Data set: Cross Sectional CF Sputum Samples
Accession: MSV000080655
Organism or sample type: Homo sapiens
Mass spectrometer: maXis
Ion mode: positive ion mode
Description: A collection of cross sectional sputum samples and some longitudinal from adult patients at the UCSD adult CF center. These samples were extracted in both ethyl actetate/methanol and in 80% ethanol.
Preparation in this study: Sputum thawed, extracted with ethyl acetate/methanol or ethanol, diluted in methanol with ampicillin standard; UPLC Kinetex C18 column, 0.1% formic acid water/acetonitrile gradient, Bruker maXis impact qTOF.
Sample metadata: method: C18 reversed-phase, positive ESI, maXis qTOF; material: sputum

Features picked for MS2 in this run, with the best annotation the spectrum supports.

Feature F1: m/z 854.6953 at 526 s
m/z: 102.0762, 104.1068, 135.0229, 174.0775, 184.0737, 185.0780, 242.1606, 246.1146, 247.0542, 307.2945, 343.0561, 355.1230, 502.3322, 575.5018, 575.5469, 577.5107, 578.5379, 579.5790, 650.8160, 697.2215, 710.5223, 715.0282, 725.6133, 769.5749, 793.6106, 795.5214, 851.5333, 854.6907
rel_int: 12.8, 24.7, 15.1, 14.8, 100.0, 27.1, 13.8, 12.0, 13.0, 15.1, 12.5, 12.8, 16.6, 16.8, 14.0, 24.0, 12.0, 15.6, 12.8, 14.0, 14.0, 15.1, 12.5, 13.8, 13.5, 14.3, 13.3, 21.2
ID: Fragment formulas: 575.5018 C37H67O4+, 502.3322 C26H49NO6P+, 104.1068 C5H14NO+. ether phosphatidylcholine; PC O-42:3; C50H96NO7P; [M+H]+.

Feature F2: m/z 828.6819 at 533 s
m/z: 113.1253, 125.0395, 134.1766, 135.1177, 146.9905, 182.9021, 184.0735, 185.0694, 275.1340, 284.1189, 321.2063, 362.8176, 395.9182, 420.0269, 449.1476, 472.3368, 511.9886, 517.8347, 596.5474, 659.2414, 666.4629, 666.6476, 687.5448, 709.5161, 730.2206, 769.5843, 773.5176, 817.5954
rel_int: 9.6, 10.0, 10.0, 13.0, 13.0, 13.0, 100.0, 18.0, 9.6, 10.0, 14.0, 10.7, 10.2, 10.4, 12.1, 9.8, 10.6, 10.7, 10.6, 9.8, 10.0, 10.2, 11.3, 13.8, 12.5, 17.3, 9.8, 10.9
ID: Lipid: PC O-40:2 (C48H94NO7P, [M+H]+).

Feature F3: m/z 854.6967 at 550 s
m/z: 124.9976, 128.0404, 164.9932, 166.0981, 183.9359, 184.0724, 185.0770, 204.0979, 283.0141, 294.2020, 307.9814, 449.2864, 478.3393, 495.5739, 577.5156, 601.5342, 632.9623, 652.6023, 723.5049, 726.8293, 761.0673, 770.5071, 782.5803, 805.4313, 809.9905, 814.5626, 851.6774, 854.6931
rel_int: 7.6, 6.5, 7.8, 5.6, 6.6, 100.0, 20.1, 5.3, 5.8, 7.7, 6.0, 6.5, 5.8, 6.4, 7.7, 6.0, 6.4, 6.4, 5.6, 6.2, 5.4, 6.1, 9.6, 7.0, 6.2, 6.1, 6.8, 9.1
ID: Level 3: PC O-42:3 | C50H96NO7P | [M+H]+.

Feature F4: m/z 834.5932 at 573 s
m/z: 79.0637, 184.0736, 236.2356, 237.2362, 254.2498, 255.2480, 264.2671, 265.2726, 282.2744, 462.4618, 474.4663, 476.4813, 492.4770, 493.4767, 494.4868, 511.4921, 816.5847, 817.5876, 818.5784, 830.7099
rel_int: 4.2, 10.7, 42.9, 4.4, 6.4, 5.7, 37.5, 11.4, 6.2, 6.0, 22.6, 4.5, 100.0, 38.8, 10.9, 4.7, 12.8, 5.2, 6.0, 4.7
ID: Likely formula C44H83NO13 ([M+H]+, ion C44H84NO13+).

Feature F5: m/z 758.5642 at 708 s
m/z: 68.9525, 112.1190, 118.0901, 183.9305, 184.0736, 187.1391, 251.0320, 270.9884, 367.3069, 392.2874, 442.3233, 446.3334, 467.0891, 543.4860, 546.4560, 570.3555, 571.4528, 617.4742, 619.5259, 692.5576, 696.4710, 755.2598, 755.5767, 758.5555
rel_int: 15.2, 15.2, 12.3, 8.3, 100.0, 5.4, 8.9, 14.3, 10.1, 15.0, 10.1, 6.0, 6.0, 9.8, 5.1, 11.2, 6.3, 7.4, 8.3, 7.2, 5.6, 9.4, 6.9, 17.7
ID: Fragment formulas: 692.5576 C38H79NO7P+, 619.5259 C39H71O5+. [M+H]+ of PC 34:2, C42H80NO8P (rule-based lipid annotation).
